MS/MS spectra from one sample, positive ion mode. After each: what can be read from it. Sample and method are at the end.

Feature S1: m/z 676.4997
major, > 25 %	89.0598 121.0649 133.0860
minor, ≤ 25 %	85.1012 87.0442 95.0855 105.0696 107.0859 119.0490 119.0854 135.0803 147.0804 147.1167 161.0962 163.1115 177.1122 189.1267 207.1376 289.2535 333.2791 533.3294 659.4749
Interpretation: Likely formula C36H66O10 ([M+NH4]+, ion C36H70NO10+). Confidence 0.90. Retention 7.2 min.
Ranked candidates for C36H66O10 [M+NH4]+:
- CCCCCCCCCCCCc1ccc(OCCOCCOCCOCCOCCOCCOCCOCCOCCO)cc1: 14%
- CC(C)(C)CC(C)(C)c1ccc(OCCOCCOCCOCCOCCOCCOCCOCCOCCO)c(C(C)(C)C)c1 (in silico): 4%
- something else: 82%
Peak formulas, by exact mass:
- 333.2791 C22H37O2+
- 289.2535 C20H33O+
- 207.1376 C13H19O2+
- 189.1267 C13H17O+
- 163.1115 C11H15O+
- 161.0962 C11H13O+
- 147.1167 C11H15+
- 147.0804 C10H11O+
- 135.0803 C9H11O+
- 121.0649 C8H9O+
- 119.0854 C9H11+
- 119.0490 C8H7O+
- 107.0859 C8H11+
- 105.0696 C8H9+
- 95.0855 C7H11+
- 87.0442 C4H7O2+
- 85.1012 C6H13+

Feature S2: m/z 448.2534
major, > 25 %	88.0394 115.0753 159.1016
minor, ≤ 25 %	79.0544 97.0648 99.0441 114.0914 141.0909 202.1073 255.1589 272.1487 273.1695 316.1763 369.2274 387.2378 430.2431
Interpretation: The ion is best explained as C21H38NO9+. Retention 4.4 min.
Peak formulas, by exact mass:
- 273.1695 C14H25O5+
- 202.1073 C9H16NO4+
- 159.1016 C8H15O3+
- 141.0909 C8H13O2+
- 115.0753 C6H11O2+
- 114.0914 C6H12NO+
- 99.0441 C5H7O2+
- 97.0648 C6H9O+
- 88.0394 C3H6NO2+

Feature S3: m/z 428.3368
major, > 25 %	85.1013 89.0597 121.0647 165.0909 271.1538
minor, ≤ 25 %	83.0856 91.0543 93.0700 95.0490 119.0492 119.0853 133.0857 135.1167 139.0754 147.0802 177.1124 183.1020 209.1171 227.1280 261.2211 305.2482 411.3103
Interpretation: Likely formula C24H42O5 ([M+NH4]+, ion C24H46NO5+). Confidence 0.98. Retention 6.7 min.
Peak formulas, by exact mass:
- 411.3103 C24H43O5+ (loss of NH3)
- 271.1538 C14H23O5+
- 209.1171 C12H17O3+
- 165.0909 C10H13O2+
- 147.0802 C10H11O+
- 121.0647 C8H9O+
- 93.0700 C7H9+
- 85.1013 C6H13+

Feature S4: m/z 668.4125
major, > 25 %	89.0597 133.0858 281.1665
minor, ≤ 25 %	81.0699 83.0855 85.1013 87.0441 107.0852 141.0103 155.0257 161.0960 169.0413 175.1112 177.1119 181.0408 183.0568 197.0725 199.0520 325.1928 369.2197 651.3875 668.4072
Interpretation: C33H63ClNO10+ fits the precursor and fragments; [M+NH4]+ of C33H59ClO10. Structure not assigned. Retention 6.6 min.
Peak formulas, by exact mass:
- 668.4072 precursor
- 651.3875 C33H60ClO10+ (loss of NH3)
- 325.1928 C19H30ClO2+
- 281.1665 C17H26ClO+
- 197.0725 C11H14ClO+
- 177.1119 C8H17O4+
- 169.0413 C9H10ClO+
- 155.0257 C8H8ClO+
- 133.0858 C6H13O3+
- 89.0597 C4H9O2+
- 87.0441 C4H7O2+
- 85.1013 C6H13+

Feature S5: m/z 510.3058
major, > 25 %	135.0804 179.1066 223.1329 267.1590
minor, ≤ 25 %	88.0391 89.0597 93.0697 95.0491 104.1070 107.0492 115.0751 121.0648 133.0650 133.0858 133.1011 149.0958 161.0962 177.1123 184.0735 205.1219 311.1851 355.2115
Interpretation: Likely formula C27H40O8 ([M+NH4]+, ion C27H44NO8+). Likely class: Benzene and substituted derivatives. Confidence 0.98. Retention 4.5 min.
Ranked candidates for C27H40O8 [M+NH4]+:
- CC(C)(c1ccc(OCCOCCOCCO)cc1)c1ccc(OCCOCCOCCO)cc1: 25%
- CC(C)(c1ccc(OCCOCCO)cc1)c1ccc(OCCOCCOCCOCCO)cc1 (in silico): 8%
- CCC(c1ccc(OCCOCCOCCO)cc1)c1ccc(OCCOCCOCCO)cc1: 4%
- something else: 63%
Peak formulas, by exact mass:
- 311.1851 C17H27O5+
- 267.1590 C15H23O4+
- 223.1329 C13H19O3+
- 179.1066 C11H15O2+
- 161.0962 C11H13O+
- 135.0804 C9H11O+
- 107.0492 C7H7O+

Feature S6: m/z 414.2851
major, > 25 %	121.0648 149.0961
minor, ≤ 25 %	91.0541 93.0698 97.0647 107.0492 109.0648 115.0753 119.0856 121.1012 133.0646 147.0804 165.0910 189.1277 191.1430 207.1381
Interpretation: Tentative composition C22H40NO6+. Another ion of the same compound would help confirm this. Confidence 0.89. Retention 5.8 min.
Peak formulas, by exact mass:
- 207.1381 C13H19O2+
- 149.0961 C10H13O+
- 121.0648 C8H9O+
- 115.0753 C6H11O2+

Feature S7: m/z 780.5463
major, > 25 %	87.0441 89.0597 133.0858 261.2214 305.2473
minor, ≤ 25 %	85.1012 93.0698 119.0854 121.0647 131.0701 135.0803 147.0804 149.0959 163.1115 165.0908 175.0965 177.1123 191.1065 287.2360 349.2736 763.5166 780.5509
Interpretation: Likely formula C40H74O13 ([M+NH4]+, ion C40H78NO13+). Confidence 0.91. Retention 6.5 min.
Ranked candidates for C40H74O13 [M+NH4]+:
- CCCCCCCCCCc1ccc(OCCOCCOCCOCCOCCOCCOCCOCCOCCOCCOCCOCCO)cc1 (in silico): 13%
- something else: 87%
Peak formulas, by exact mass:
- 780.5509 precursor
- 349.2736 C22H37O3+
- 305.2473 C20H33O2+
- 261.2214 C18H29O+
- 177.1123 C8H17O4+
- 165.0908 C10H13O2+
- 163.1115 C11H15O+
- 149.0959 C10H13O+
- 147.0804 C10H11O+
- 135.0803 C9H11O+
- 133.0858 C6H13O3+
- 131.0701 C6H11O3+
- 121.0647 C8H9O+
- 89.0597 C4H9O2+
- 87.0441 C4H7O2+
- 85.1012 C6H13+

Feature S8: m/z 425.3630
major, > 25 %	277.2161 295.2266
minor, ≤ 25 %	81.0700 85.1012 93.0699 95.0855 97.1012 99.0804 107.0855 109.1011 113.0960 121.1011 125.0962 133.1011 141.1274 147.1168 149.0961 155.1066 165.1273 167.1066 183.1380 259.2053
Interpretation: Level 4: C26H49O4+. Retention 7.3 min.
Peak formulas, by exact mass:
- 295.2266 C18H31O3+
- 183.1380 C11H19O2+
- 167.1066 C10H15O2+
- 165.1273 C11H17O+
- 155.1066 C9H15O2+
- 149.0961 C10H13O+
- 147.1168 C11H15+
- 141.1274 C9H17O+
- 133.1011 C10H13+
- 125.0962 C8H13O+
- 121.1011 C9H13+
- 113.0960 C7H13O+
- 109.1011 C8H13+
- 107.0855 C8H11+
- 99.0804 C6H11O+
- 97.1012 C7H13+
- 95.0855 C7H11+
- 93.0699 C7H9+
- 85.1012 C6H13+
- 81.0700 C6H9+

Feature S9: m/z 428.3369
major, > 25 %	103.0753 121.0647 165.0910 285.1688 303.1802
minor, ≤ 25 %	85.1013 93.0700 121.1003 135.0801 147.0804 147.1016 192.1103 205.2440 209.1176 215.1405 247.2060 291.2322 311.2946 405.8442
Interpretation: The ion is C24H46NO5+. Confidence 0.99. Retention 7.1 min.
Peak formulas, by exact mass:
- 311.2946 C20H39O2+
- 285.1688 C15H25O5+
- 209.1176 C12H17O3+
- 165.0910 C10H13O2+
- 147.1016 C7H15O3+
- 147.0804 C10H11O+
- 135.0801 C9H11O+
- 121.1003 C9H13+
- 121.0647 C8H9O+
- 103.0753 C5H11O2+
- 93.0700 C7H9+
- 85.1013 C6H13+

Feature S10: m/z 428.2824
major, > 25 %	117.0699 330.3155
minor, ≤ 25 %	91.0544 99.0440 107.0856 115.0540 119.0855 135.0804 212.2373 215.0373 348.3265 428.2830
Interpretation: C23H42NO4S+ fits the precursor and fragments; [M+H]+ of C23H41NO4S. Structure not assigned. Retention 5.2 min.
Peak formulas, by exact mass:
- 428.2830 precursor
- 348.3265 C23H42NO+ (loss of SO3)
- 330.3155 C23H40N+ (loss of H2O4S)
- 212.2373 C14H30N+
- 135.0804 C9H11O+
- 119.0855 C9H11+
- 117.0699 C9H9+

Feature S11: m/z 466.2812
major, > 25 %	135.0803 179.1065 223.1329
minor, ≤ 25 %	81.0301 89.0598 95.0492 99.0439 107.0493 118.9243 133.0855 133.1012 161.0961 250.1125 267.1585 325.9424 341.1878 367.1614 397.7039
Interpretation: Likely formula C25H36O7 ([M+NH4]+, ion C25H40NO7+). Likely class: Benzene and substituted derivatives. Confidence 0.99. Retention 4.5 min.
Ranked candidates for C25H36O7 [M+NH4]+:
- CC(C)(c1ccc(OCCOCCO)cc1)c1ccc(OCCOCCOCCO)cc1 (in silico): 21%
- something else: 79%
Peak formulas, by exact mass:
- 267.1585 C15H23O4+
- 223.1329 C13H19O3+
- 179.1065 C11H15O2+
- 161.0961 C11H13O+
- 135.0803 C9H11O+
- 107.0493 C7H7O+

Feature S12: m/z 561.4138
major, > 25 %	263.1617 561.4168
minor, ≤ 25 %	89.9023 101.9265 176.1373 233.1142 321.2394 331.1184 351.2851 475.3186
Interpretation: No confident match or formula. Retention 7.8 min.

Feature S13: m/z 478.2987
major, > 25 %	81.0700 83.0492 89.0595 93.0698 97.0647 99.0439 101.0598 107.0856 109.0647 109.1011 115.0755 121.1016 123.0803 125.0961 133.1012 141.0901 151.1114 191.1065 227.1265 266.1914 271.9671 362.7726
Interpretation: The ion is C21H45NNaO9+. Another ion of the same compound would help confirm this. Confidence 0.92. Retention 4.4 min.
Peak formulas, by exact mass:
- 191.1065 C12H15O2+
- 151.1114 C10H15O+
- 141.0901 C8H13O2+
- 133.1012 C10H13+
- 125.0961 C8H13O+
- 123.0803 C8H11O+
- 121.1016 C9H13+
- 115.0755 C6H11O2+
- 109.1011 C8H13+
- 109.0647 C7H9O+
- 107.0856 C8H11+
- 101.0598 C5H9O2+
- 99.0439 C5H7O2+
- 97.0647 C6H9O+
- 93.0698 C7H9+
- 89.0595 C4H9O2+
- 83.0492 C5H7O+
- 81.0700 C6H9+

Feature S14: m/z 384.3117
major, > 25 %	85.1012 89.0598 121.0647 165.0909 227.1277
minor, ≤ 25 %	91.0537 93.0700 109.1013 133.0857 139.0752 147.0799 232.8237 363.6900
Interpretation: Likely formula C22H38O4 ([M+NH4]+, ion C22H42NO4+). Confidence 0.95. Retention 6.7 min.
Ranked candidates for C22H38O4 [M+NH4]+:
- 2-[2-(2-decoxyethoxy)ethoxy]ethoxybenzene, CCCCCCCCCCOCCOCCOCCOc1ccccc1: 12%
- something else: 88%
Peak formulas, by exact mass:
- 227.1277 C12H19O4+
- 165.0909 C10H13O2+
- 147.0799 C10H11O+
- 139.0752 C8H11O2+
- 121.0647 C8H9O+
- 109.1013 C8H13+
- 93.0700 C7H9+
- 91.0537 C7H7+
- 85.1012 C6H13+

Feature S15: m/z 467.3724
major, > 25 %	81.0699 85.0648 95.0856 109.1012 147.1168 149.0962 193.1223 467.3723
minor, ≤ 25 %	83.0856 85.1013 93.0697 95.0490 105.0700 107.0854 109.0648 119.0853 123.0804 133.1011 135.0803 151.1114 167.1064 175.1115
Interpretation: The ion is best explained as C28H51O5+. Retention 8.7 min.
Peak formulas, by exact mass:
- 467.3723 precursor
- 193.1223 C12H17O2+
- 175.1115 C12H15O+
- 167.1064 C10H15O2+
- 151.1114 C10H15O+
- 149.0962 C10H13O+
- 147.1168 C11H15+
- 135.0803 C9H11O+
- 133.1011 C10H13+
- 123.0804 C8H11O+
- 119.0853 C9H11+
- 109.1012 C8H13+
- 109.0648 C7H9O+
- 107.0854 C8H11+
- 105.0700 C8H9+
- 95.0856 C7H11+
- 95.0490 C6H7O+
- 93.0697 C7H9+
- 85.1013 C6H13+
- 85.0648 C5H9O+
- 83.0856 C6H11+
- 81.0699 C6H9+

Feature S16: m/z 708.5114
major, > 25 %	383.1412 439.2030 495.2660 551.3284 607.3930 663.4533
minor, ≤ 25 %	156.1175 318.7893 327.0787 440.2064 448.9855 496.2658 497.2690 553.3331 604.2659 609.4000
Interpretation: Not annotated. Retention 8.7 min.

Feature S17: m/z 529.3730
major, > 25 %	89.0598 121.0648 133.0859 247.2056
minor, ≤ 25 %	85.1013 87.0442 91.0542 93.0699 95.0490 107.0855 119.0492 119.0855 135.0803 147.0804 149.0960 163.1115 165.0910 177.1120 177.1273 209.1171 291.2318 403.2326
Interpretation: The ion is C29H53O8+. Confidence 0.99. Retention 6.4 min.
Peak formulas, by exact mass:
- 291.2318 C19H31O2+
- 247.2056 C17H27O+
- 209.1171 C12H17O3+
- 165.0910 C10H13O2+
- 163.1115 C11H15O+
- 149.0960 C10H13O+
- 147.0804 C10H11O+
- 135.0803 C9H11O+
- 121.0648 C8H9O+
- 93.0699 C7H9+
- 91.0542 C7H7+
- 87.0442 C4H7O2+
- 85.1013 C6H13+

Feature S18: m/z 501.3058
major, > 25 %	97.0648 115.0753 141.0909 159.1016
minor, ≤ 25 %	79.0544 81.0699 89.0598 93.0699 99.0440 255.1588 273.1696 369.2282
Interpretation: Precursor ion composition C26H45O9+; no structure assigned. Retention 4.9 min.
Peak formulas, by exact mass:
- 273.1696 C14H25O5+
- 255.1588 C14H23O4+
- 159.1016 C8H15O3+
- 141.0909 C8H13O2+
- 115.0753 C6H11O2+
- 99.0440 C5H7O2+
- 97.0648 C6H9O+
- 79.0544 C6H7+

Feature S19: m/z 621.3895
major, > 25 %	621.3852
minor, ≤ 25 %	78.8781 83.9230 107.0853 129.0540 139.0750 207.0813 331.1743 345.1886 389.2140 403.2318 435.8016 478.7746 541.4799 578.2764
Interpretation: Unassigned. Retention 4.6 min.

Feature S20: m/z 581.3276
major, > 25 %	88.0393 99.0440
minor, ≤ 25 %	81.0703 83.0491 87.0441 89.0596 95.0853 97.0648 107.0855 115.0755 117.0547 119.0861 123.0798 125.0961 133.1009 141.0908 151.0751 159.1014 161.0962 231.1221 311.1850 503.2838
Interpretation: The ion is C26H49N2O12+. Another ion of the same compound would help confirm this. Confidence 0.91. Retention 4.6 min.
Peak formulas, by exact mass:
- 231.1221 C11H19O5+
- 159.1014 C8H15O3+
- 115.0755 C6H11O2+
- 99.0440 C5H7O2+
- 88.0393 C3H6NO2+

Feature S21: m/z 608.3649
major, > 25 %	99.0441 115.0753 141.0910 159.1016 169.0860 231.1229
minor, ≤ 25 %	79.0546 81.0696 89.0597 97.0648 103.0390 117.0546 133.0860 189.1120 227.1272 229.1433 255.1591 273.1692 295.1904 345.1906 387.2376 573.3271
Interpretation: Likely formula C29H50O12 ([M+NH4]+, ion C29H54NO12+). Confidence 0.91. Retention 5.1 min.
Peak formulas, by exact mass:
- 573.3271 C29H49O11+ (loss of H2O + NH3)
- 387.2376 C20H35O7+
- 295.1904 C17H27O4+
- 273.1692 C14H25O5+
- 231.1229 C11H19O5+
- 169.0860 C9H13O3+
- 159.1016 C8H15O3+
- 141.0910 C8H13O2+
- 117.0546 C5H9O3+
- 115.0753 C6H11O2+
- 99.0441 C5H7O2+
- 97.0648 C6H9O+
- 89.0597 C4H9O2+

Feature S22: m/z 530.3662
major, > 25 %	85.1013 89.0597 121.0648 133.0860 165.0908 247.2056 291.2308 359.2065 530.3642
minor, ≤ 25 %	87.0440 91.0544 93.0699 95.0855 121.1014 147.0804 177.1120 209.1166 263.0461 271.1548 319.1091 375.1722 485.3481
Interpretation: The ion is C26H53NNaO8+. Another ion of the same compound would help confirm this. Confidence 0.97. Retention 6.9 min.
Peak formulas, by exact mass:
- 530.3642 precursor
- 291.2308 C19H31O2+
- 271.1548 C14H23O5+
- 247.2056 C17H27O+
- 209.1166 C12H17O3+
- 177.1120 C8H17O4+
- 165.0908 C10H13O2+
- 147.0804 C10H11O+
- 133.0860 C6H13O3+
- 121.1014 C9H13+
- 121.0648 C8H9O+
- 95.0855 C7H11+
- 93.0699 C7H9+
- 91.0544 C7H7+
- 89.0597 C4H9O2+
- 87.0440 C4H7O2+
- 85.1013 C6H13+

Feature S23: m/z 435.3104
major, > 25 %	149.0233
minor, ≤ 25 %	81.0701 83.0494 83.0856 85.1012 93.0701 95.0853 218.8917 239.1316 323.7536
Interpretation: Tentative composition C26H43O5+. Another ion of the same compound would help confirm this. Confidence 0.77. Retention 7.5 min.
Peak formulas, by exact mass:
- 149.0233 C8H5O3+
- 95.0853 C7H11+
- 93.0701 C7H9+
- 85.1012 C6H13+
- 83.0856 C6H11+
- 83.0494 C5H7O+
- 81.0701 C6H9+

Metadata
Species named by the depositors: Homo sapiens
MS platform: Q Exactive
Setting: house
Material: surface swab
Extract: ethanol
Data set: Homechem LCMS data
